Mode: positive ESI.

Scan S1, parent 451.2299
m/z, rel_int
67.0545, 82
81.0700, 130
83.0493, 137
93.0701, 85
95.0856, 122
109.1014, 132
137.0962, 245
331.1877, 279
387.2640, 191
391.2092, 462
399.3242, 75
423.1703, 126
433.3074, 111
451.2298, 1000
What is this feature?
Likely formula C22H36O8 ([M+Na]+, ion C22H36NaO8+). Confidence 0.95. Elutes at 352 s.
Annotated peaks: 451.2298 = C22H36NaO8+ precursor; 391.2092 = C20H32NaO6+; 331.1877 = C18H28NaO4+; 137.0962 = C9H13O+; 109.1014 = C8H13+; 95.0856 = C7H11+; 93.0701 = C7H9+; 83.0493 = C5H7O+; 81.0700 = C6H9+; 67.0545 = C5H7+

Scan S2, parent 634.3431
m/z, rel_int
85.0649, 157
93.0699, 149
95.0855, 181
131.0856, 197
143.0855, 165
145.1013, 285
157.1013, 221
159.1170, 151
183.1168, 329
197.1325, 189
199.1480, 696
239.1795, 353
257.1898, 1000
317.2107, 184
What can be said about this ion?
Likely formula C30H48O13 ([M+NH4]+, ion C30H52NO13+). Confidence 0.98. Elutes at 339 s.
Annotated peaks: 317.2107 = C20H29O3+; 257.1898 = C18H25O+; 239.1795 = C18H23+; 199.1480 = C15H19+; 197.1325 = C15H17+; 183.1168 = C14H15+; 159.1170 = C12H15+; 157.1013 = C12H13+; 145.1013 = C11H13+; 143.0855 = C11H11+; 131.0856 = C10H11+; 95.0855 = C7H11+; 93.0699 = C7H9+; 85.0649 = C5H9O+

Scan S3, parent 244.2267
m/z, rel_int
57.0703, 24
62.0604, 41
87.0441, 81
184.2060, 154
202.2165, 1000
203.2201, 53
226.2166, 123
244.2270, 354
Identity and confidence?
Likely formula C14H29NO2 ([M+H]+, ion C14H30NO2+). Class: Carboxylic acids and derivatives. Confidence 0.99. Elutes at 337 s.
Annotated peaks: 244.2270 = C14H30NO2+ precursor; 226.2166 = C14H28NO+; 202.2165 = C12H28NO+; 184.2060 = C12H26N+; 87.0441 = C4H7O2+; 62.0604 = C2H8NO+
Chance of each structure for C14H29NO2 [M+H]+: CCCCCCCCCCN(CCO)C(C)=O (in silico): 0.21; none of these: 0.79

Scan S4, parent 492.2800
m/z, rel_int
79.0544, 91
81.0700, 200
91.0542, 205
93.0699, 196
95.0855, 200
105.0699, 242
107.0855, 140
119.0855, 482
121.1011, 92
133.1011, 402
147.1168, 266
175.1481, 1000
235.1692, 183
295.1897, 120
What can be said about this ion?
Likely formula C23H38O10 ([M+NH4]+, ion C23H42NO10+). Class: Carboxylic acids and derivatives. Confidence 0.97. Elutes at 338 s.
Annotated peaks: 295.1897 = C17H27O4+; 235.1692 = C15H23O2+; 175.1481 = C13H19+; 147.1168 = C11H15+; 133.1011 = C10H13+; 121.1011 = C9H13+; 119.0855 = C9H11+; 107.0855 = C8H11+; 105.0699 = C8H9+; 95.0855 = C7H11+; 93.0699 = C7H9+; 91.0542 = C7H7+; 81.0700 = C6H9+; 79.0544 = C6H7+

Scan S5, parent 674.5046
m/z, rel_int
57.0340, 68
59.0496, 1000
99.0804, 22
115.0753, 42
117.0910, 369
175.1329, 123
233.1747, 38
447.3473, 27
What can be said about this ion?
PPG (11), CC(O)COC(C)COC(C)COC(C)COC(C)COC(C)COC(C)COC(C)COC(C)COC(C)COC(C)CO; C33H68O12, [M+NH4]+. No standard was run. Class: Organooxygen compounds. Confidence 0.94. Elutes at 330 s.
Annotated peaks: 175.1329 = C9H19O3+; 117.0910 = C6H13O2+; 115.0753 = C6H11O2+; 59.0496 = C3H7O+; 57.0340 = C3H5O+
Chance of each structure for C33H68O12 [M+NH4]+: PPG (11), CC(O)COC(C)COC(C)COC(C)COC(C)COC(C)COC(C)COC(C)COC(C)COC(C)COC(C)CO: 0.94; none of these: 0.06

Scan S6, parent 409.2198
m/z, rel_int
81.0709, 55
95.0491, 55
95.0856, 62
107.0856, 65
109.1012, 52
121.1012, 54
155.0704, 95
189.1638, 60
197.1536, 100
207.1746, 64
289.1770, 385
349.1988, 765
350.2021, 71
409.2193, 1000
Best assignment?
Likely formula C20H34O7 ([M+Na]+, ion C20H34NaO7+). Confidence 0.97. Elutes at 337 s.
Annotated peaks: 409.2193 = C20H34NaO7+ precursor; 349.1988 = C18H30NaO5+; 289.1770 = C16H26NaO3+; 207.1746 = C14H23O+; 197.1536 = C12H21O2+; 189.1638 = C14H21+; 155.0704 = C8H11O3+; 121.1012 = C9H13+; 109.1012 = C8H13+; 107.0856 = C8H11+; 95.0856 = C7H11+; 95.0491 = C6H7O+

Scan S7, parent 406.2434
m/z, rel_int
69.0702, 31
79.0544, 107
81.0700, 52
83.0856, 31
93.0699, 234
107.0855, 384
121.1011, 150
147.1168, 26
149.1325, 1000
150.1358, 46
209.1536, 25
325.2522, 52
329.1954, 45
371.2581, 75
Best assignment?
Likely formula C19H32O8 ([M+NH4]+, ion C19H36NO8+). Class: Carboxylic acids and derivatives. Confidence 0.99. Elutes at 331 s.
Annotated peaks: 329.1954 = C17H29O6+; 149.1325 = C11H17+; 121.1011 = C9H13+; 107.0855 = C8H11+; 93.0699 = C7H9+; 81.0700 = C6H9+; 79.0544 = C6H7+

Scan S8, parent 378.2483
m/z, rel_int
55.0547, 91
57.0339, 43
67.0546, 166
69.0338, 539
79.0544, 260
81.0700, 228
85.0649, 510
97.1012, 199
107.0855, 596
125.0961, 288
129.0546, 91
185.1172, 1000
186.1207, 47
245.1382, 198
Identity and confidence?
Likely formula C18H32O7 ([M+NH4]+, ion C18H36NO7+). Confidence 0.99. Elutes at 341 s.
Annotated peaks: 245.1382 = C12H21O5+; 185.1172 = C10H17O3+; 129.0546 = C6H9O3+; 125.0961 = C8H13O+; 107.0855 = C8H11+; 97.1012 = C7H13+; 85.0649 = C5H9O+; 81.0700 = C6H9+; 79.0544 = C6H7+; 69.0338 = C4H5O+; 67.0546 = C5H7+; 57.0339 = C3H5O+; 55.0547 = C4H7+

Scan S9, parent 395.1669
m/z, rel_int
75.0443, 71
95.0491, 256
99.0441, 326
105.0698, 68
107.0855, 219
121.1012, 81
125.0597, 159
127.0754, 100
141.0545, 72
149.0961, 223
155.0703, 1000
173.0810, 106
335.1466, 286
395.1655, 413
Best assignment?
Likely formula C18H28O8 ([M+Na]+, ion C18H28NaO8+). Confidence 0.93. Elutes at 328 s.
Annotated peaks: 395.1655 = C18H28NaO8+ precursor; 335.1466 = C16H24NaO6+; 173.0810 = C8H13O4+; 155.0703 = C8H11O3+; 149.0961 = C10H13O+; 141.0545 = C7H9O3+; 127.0754 = C7H11O2+; 125.0597 = C7H9O2+; 121.1012 = C9H13+; 107.0855 = C8H11+; 105.0698 = C8H9+; 99.0441 = C5H7O2+; 95.0491 = C6H7O+; 75.0443 = C3H7O2+

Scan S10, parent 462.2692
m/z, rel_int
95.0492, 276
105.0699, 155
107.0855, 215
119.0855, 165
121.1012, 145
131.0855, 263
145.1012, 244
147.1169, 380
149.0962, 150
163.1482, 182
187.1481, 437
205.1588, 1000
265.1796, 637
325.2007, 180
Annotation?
Likely formula C22H36O9 ([M+NH4]+, ion C22H40NO9+). Class: Carboxylic acids and derivatives. Confidence 0.96. Elutes at 335 s.
Annotated peaks: 325.2007 = C18H29O5+; 265.1796 = C16H25O3+; 205.1588 = C14H21O+; 187.1481 = C14H19+; 163.1482 = C12H19+; 149.0962 = C10H13O+; 147.1169 = C11H15+; 145.1012 = C11H13+; 131.0855 = C10H11+; 121.1012 = C9H13+; 119.0855 = C9H11+; 107.0855 = C8H11+; 105.0699 = C8H9+; 95.0492 = C6H7O+

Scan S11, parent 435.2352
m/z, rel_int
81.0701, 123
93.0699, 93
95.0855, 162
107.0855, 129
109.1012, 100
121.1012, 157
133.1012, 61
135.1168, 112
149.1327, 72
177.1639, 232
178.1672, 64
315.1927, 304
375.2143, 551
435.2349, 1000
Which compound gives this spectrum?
Likely formula C22H36O7 ([M+Na]+, ion C22H36NaO7+). Confidence 0.98. Elutes at 350 s.
Annotated peaks: 435.2349 = C22H36NaO7+ precursor; 375.2143 = C20H32NaO5+; 315.1927 = C18H28NaO3+; 177.1639 = C13H21+; 149.1327 = C11H17+; 135.1168 = C10H15+; 133.1012 = C10H13+; 121.1012 = C9H13+; 109.1012 = C8H13+; 107.0855 = C8H11+; 95.0855 = C7H11+; 93.0699 = C7H9+; 81.0701 = C6H9+

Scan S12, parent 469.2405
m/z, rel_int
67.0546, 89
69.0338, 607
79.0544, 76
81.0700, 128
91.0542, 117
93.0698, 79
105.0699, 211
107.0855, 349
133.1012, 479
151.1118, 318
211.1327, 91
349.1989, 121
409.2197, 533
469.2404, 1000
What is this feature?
Likely formula C22H38O9 ([M+Na]+, ion C22H38NaO9+). Confidence 0.96. Elutes at 353 s.
Annotated peaks: 469.2404 = C22H38NaO9+ precursor; 409.2197 = C20H34NaO7+; 349.1989 = C18H30NaO5+; 211.1327 = C12H19O3+; 151.1118 = C10H15O+; 133.1012 = C10H13+; 107.0855 = C8H11+; 105.0699 = C8H9+; 93.0698 = C7H9+; 91.0542 = C7H7+; 81.0700 = C6H9+; 79.0544 = C6H7+; 69.0338 = C4H5O+; 67.0546 = C5H7+

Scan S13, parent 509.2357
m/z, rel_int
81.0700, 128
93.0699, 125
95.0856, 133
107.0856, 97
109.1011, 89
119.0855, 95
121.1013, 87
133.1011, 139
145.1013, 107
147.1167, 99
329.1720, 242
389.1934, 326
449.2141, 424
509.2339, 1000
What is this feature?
Likely formula C24H38O10 ([M+Na]+, ion C24H38NaO10+). Confidence 0.91. Elutes at 335 s.
Annotated peaks: 509.2339 = C24H38NaO10+ precursor; 449.2141 = C22H34NaO8+; 389.1934 = C20H30NaO6+; 329.1720 = C18H26NaO4+; 147.1167 = C11H15+; 145.1013 = C11H13+; 133.1011 = C10H13+; 121.1013 = C9H13+; 119.0855 = C9H11+; 109.1011 = C8H13+; 107.0856 = C8H11+; 95.0856 = C7H11+; 93.0699 = C7H9+; 81.0700 = C6H9+

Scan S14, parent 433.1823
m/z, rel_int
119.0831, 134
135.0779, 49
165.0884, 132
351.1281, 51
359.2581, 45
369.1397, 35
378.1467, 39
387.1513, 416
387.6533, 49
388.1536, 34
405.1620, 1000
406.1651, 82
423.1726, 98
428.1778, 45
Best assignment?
No annotation. Elutes at 332 s.

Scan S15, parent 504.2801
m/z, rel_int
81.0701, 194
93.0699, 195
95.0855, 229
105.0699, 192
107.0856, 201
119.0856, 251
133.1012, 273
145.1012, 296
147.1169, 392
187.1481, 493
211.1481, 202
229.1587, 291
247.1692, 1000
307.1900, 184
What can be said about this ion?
Likely formula C24H38O10 ([M+NH4]+, ion C24H42NO10+). Confidence 0.99. Elutes at 338 s.
Annotated peaks: 307.1900 = C18H27O4+; 247.1692 = C16H23O2+; 229.1587 = C16H21O+; 211.1481 = C16H19+; 187.1481 = C14H19+; 147.1169 = C11H15+; 145.1012 = C11H13+; 133.1012 = C10H13+; 119.0856 = C9H11+; 107.0856 = C8H11+; 105.0699 = C8H9+; 95.0855 = C7H11+; 93.0699 = C7H9+; 81.0701 = C6H9+

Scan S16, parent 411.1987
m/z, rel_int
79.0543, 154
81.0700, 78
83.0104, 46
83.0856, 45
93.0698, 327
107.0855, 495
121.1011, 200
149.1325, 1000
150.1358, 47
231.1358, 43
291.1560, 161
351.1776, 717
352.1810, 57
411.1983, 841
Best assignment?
Likely formula C19H32O8 ([M+Na]+, ion C19H32NaO8+). Class: Carboxylic acids and derivatives. Confidence 0.99. Elutes at 331 s.
Annotated peaks: 411.1983 = C19H32NaO8+ precursor; 351.1776 = C17H28NaO6+; 291.1560 = C15H24NaO4+; 231.1358 = C13H20NaO2+; 149.1325 = C11H17+; 121.1011 = C9H13+; 107.0855 = C8H11+; 93.0698 = C7H9+; 83.0856 = C6H11+; 83.0104 = C2H4NaO2+; 81.0700 = C6H9+; 79.0543 = C6H7+

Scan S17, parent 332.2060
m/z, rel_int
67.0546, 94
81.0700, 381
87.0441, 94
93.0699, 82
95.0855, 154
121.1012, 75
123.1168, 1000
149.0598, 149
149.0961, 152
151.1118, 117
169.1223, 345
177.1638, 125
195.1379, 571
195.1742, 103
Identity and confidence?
Likely formula C16H26O6 ([M+NH4]+, ion C16H30NO6+). Confidence 0.96. Elutes at 346 s.
Annotated peaks: 195.1742 = C13H23O+; 195.1379 = C12H19O2+; 177.1638 = C13H21+; 169.1223 = C10H17O2+; 151.1118 = C10H15O+; 149.0961 = C10H13O+; 149.0598 = C9H9O2+; 123.1168 = C9H15+; 121.1012 = C9H13+; 95.0855 = C7H11+; 93.0699 = C7H9+; 87.0441 = C4H7O2+; 81.0700 = C6H9+; 67.0546 = C5H7+

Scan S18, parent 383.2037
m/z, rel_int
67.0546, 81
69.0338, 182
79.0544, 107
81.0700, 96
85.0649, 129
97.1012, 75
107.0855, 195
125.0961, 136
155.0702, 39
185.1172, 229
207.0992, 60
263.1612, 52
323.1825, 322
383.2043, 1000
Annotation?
Likely formula C18H32O7 ([M+Na]+, ion C18H32NaO7+). Confidence 0.98. Elutes at 341 s.
Annotated peaks: 383.2043 = C18H32NaO7+ precursor; 323.1825 = C16H28NaO5+; 263.1612 = C14H24NaO3+; 207.0992 = C10H16NaO3+; 185.1172 = C10H17O3+; 155.0702 = C8H11O3+; 125.0961 = C8H13O+; 107.0855 = C8H11+; 97.1012 = C7H13+; 85.0649 = C5H9O+; 81.0700 = C6H9+; 79.0544 = C6H7+; 69.0338 = C4H5O+; 67.0546 = C5H7+

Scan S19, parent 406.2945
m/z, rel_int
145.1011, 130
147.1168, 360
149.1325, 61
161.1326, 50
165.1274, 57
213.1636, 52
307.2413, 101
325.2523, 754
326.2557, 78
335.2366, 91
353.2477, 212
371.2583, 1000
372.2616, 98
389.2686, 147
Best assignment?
Ion formula C24H40NO4+; adduct and structure open. Class: Steroids and steroid derivatives. Confidence 1.00. Elutes at 328 s.
Annotated peaks: 389.2686 = C24H37O4+; 371.2583 = C24H35O3+; 353.2477 = C24H33O2+; 335.2366 = C24H31O+; 325.2523 = C23H33O+; 307.2413 = C23H31+; 213.1636 = C16H21+; 165.1274 = C11H17O+; 161.1326 = C12H17+; 149.1325 = C11H17+; 147.1168 = C11H15+; 145.1011 = C11H13+

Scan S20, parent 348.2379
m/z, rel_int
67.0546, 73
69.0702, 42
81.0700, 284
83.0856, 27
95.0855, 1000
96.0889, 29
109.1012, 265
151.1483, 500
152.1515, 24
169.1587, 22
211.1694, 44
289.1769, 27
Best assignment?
Likely formula C17H30O6 ([M+NH4]+, ion C17H34NO6+). Confidence 1.00. Elutes at 348 s.
Annotated peaks: 211.1694 = C13H23O2+; 151.1483 = C11H19+; 109.1012 = C8H13+; 95.0855 = C7H11+; 81.0700 = C6H9+; 69.0702 = C5H9+; 67.0546 = C5H7+
Chance of each structure for C17H30O6 [M+NH4]+: (3,7-diacetyloxy-2,8-dimethylnonan-5-yl) acetate, CC(=O)OC(CC(OC(C)=O)C(C)C)CC(OC(C)=O)C(C)C: 0.11; 2,2-bis(acetyloxymethyl)nonyl acetate, CCCCCCCC(COC(C)=O)(COC(C)=O)COC(C)=O: 0.04; none of these: 0.85

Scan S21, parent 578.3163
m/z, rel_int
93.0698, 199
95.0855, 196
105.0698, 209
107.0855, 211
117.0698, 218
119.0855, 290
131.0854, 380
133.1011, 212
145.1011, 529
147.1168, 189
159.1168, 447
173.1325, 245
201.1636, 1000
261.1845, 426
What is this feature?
Likely formula C27H44O12 ([M+NH4]+, ion C27H48NO12+). Confidence 0.90. Elutes at 349 s.
Annotated peaks: 261.1845 = C17H25O2+; 201.1636 = C15H21+; 173.1325 = C13H17+; 159.1168 = C12H15+; 147.1168 = C11H15+; 145.1011 = C11H13+; 133.1011 = C10H13+; 131.0854 = C10H11+; 119.0855 = C9H11+; 117.0698 = C9H9+; 107.0855 = C8H11+; 105.0698 = C8H9+; 95.0855 = C7H11+; 93.0698 = C7H9+

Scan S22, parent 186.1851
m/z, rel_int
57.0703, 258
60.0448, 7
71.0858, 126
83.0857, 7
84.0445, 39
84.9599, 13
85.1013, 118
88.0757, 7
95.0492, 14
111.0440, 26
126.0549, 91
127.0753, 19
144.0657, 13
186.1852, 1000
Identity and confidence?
Ion formula C11H24NO+; adduct and structure open. Confidence 1.00. Elutes at 346 s.
Annotated peaks: 186.1852 = C11H24NO+ precursor; 85.1013 = C6H13+; 71.0858 = C5H11+; 57.0703 = C4H9+

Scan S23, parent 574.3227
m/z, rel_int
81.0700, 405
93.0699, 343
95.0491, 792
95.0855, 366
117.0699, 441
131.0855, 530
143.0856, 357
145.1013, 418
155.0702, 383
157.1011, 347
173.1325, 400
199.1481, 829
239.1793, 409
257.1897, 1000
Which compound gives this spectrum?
Likely formula C28H44O11 ([M+NH4]+, ion C28H48NO11+). Confidence 0.91. Elutes at 347 s.
Annotated peaks: 257.1897 = C18H25O+; 239.1793 = C18H23+; 199.1481 = C15H19+; 173.1325 = C13H17+; 157.1011 = C12H13+; 155.0702 = C8H11O3+; 145.1013 = C11H13+; 143.0856 = C11H11+; 131.0855 = C10H11+; 117.0699 = C9H9+; 95.0855 = C7H11+; 95.0491 = C6H7O+; 93.0699 = C7H9+; 81.0700 = C6H9+

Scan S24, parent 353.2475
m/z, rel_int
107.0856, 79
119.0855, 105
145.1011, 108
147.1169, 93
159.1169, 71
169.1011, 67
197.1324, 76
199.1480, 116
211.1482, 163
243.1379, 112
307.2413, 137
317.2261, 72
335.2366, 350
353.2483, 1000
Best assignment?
Ion formula C24H33O2+; adduct and structure open. Class: Steroids and steroid derivatives. Possibly formed in the source. Confidence 1.00. Elutes at 329 s.
Annotated peaks: 353.2483 = C24H33O2+ precursor; 335.2366 = C24H31O+; 317.2261 = C24H29+; 307.2413 = C23H31+; 243.1379 = C16H19O2+; 211.1482 = C16H19+; 199.1480 = C15H19+; 197.1324 = C15H17+; 169.1011 = C13H13+; 159.1169 = C12H15+; 147.1169 = C11H15+; 145.1011 = C11H13+; 119.0855 = C9H11+; 107.0856 = C8H11+

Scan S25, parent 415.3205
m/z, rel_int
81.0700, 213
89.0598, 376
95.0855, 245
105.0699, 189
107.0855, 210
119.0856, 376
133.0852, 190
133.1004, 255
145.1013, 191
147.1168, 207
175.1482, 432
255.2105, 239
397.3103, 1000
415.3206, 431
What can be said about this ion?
Ion formula C27H43O3+; adduct and structure open. Class: Steroids and steroid derivatives. Confidence 1.00. Elutes at 349 s.
Annotated peaks: 415.3206 = C27H43O3+ precursor; 397.3103 = C27H41O2+; 255.2105 = C19H27+; 175.1482 = C13H19+; 147.1168 = C11H15+; 145.1013 = C11H13+; 133.1004 = C10H13+; 119.0856 = C9H11+; 107.0855 = C8H11+; 105.0699 = C8H9+; 95.0855 = C7H11+; 81.0700 = C6H9+

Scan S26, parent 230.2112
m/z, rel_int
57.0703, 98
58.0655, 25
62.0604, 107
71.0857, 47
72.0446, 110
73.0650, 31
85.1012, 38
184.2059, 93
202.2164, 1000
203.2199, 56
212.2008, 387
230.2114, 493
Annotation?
Likely formula C13H27NO2 ([M+H]+, ion C13H28NO2+). Confidence 0.96. Elutes at 330 s.
Annotated peaks: 230.2114 = C13H28NO2+ precursor; 212.2008 = C13H26NO+; 202.2164 = C12H28NO+; 184.2059 = C12H26N+; 72.0446 = C3H6NO+; 71.0857 = C5H11+; 62.0604 = C2H8NO+; 57.0703 = C4H9+

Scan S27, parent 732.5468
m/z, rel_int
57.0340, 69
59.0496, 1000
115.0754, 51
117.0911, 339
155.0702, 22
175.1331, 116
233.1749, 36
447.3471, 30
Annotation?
PPG (12), CC(O)COC(C)COC(C)COC(C)COC(C)COC(C)COC(C)COC(C)COC(C)COC(C)COC(C)COC(C)CO; C36H74O13, [M+NH4]+. No standard was run. Class: Organooxygen compounds. Confidence 0.95. Elutes at 349 s.
Annotated peaks: 175.1331 = C9H19O3+; 117.0911 = C6H13O2+; 115.0754 = C6H11O2+; 59.0496 = C3H7O+; 57.0340 = C3H5O+
Chance of each structure for C36H74O13 [M+NH4]+: PPG (12), CC(O)COC(C)COC(C)COC(C)COC(C)COC(C)COC(C)COC(C)COC(C)COC(C)COC(C)COC(C)CO: 0.95; none of these: 0.05

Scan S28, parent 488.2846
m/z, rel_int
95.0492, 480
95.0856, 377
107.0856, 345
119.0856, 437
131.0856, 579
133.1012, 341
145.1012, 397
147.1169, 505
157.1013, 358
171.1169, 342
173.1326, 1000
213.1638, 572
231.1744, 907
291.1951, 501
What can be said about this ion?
Likely formula C24H38O9 ([M+NH4]+, ion C24H42NO9+). Confidence 0.97. Elutes at 333 s.
Annotated peaks: 291.1951 = C18H27O3+; 231.1744 = C16H23O+; 213.1638 = C16H21+; 173.1326 = C13H17+; 171.1169 = C13H15+; 157.1013 = C12H13+; 147.1169 = C11H15+; 145.1012 = C11H13+; 133.1012 = C10H13+; 131.0856 = C10H11+; 119.0856 = C9H11+; 107.0856 = C8H11+; 95.0856 = C7H11+; 95.0492 = C6H7O+

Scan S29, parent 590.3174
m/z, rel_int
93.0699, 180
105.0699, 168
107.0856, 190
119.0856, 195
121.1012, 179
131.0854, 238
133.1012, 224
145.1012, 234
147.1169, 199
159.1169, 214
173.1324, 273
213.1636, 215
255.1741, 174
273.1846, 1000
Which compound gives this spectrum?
Likely formula C28H44O12 ([M+NH4]+, ion C28H48NO12+). Confidence 0.97. Elutes at 347 s.
Annotated peaks: 273.1846 = C18H25O2+; 255.1741 = C18H23O+; 213.1636 = C16H21+; 173.1324 = C13H17+; 159.1169 = C12H15+; 147.1169 = C11H15+; 145.1012 = C11H13+; 133.1012 = C10H13+; 131.0854 = C10H11+; 121.1012 = C9H13+; 119.0856 = C9H11+; 107.0856 = C8H11+; 105.0699 = C8H9+; 93.0699 = C7H9+

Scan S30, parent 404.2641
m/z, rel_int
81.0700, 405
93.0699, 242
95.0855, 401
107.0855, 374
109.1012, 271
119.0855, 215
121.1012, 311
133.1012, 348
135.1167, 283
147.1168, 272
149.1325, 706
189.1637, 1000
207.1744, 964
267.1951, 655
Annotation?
Likely formula C20H34O7 ([M+NH4]+, ion C20H38NO7+). Confidence 0.99. Elutes at 337 s.
Annotated peaks: 267.1951 = C16H27O3+; 207.1744 = C14H23O+; 189.1637 = C14H21+; 149.1325 = C11H17+; 147.1168 = C11H15+; 135.1167 = C10H15+; 133.1012 = C10H13+; 121.1012 = C9H13+; 119.0855 = C9H11+; 109.1012 = C8H13+; 107.0855 = C8H11+; 95.0855 = C7H11+; 93.0699 = C7H9+; 81.0700 = C6H9+

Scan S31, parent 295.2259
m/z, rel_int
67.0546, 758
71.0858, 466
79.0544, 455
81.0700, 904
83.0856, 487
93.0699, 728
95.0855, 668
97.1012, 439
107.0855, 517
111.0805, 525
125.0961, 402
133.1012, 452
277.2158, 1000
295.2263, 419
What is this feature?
Ion formula C18H31O3+; adduct and structure open. Confidence 1.00. Elutes at 334 s.
Annotated peaks: 295.2263 = C18H31O3+ precursor; 277.2158 = C18H29O2+; 133.1012 = C10H13+; 125.0961 = C8H13O+; 111.0805 = C7H11O+; 107.0855 = C8H11+; 97.1012 = C7H13+; 95.0855 = C7H11+; 93.0699 = C7H9+; 83.0856 = C6H11+; 81.0700 = C6H9+; 79.0544 = C6H7+; 71.0858 = C5H11+; 67.0546 = C5H7+

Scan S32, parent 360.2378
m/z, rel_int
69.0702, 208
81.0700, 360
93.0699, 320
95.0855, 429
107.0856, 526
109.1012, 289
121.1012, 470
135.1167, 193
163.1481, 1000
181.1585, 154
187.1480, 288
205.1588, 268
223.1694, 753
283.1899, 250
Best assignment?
Ion formula C18H34NO6+; adduct and structure open. Confidence 0.99. Elutes at 351 s.
Annotated peaks: 283.1899 = C16H27O4+; 223.1694 = C14H23O2+; 187.1480 = C14H19+; 181.1585 = C12H21O+; 163.1481 = C12H19+; 135.1167 = C10H15+; 121.1012 = C9H13+; 109.1012 = C8H13+; 107.0856 = C8H11+; 95.0855 = C7H11+; 93.0699 = C7H9+; 81.0700 = C6H9+; 69.0702 = C5H9+

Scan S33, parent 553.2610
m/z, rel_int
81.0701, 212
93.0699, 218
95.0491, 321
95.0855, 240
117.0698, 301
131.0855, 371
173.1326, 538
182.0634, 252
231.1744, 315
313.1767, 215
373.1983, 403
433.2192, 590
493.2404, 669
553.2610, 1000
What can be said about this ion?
Likely formula C26H42O11 ([M+Na]+, ion C26H42NaO11+). Confidence 0.91. Elutes at 349 s.
Annotated peaks: 553.2610 = C26H42NaO11+ precursor; 493.2404 = C24H38NaO9+; 433.2192 = C22H34NaO7+; 373.1983 = C20H30NaO5+; 313.1767 = C18H26NaO3+; 231.1744 = C16H23O+; 173.1326 = C13H17+; 131.0855 = C10H11+; 117.0698 = C9H9+; 95.0855 = C7H11+; 95.0491 = C6H7O+; 93.0699 = C7H9+; 81.0701 = C6H9+

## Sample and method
Species: Homo sapiens
Mass spectrometer: Q Exactive
Study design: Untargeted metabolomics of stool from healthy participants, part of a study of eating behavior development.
Extract: ethanol-water (9:1)
Clinical group: healthy
Method: C18 RP-UHPLC, Q Exactive, positive mode
Material: stool
Dataset: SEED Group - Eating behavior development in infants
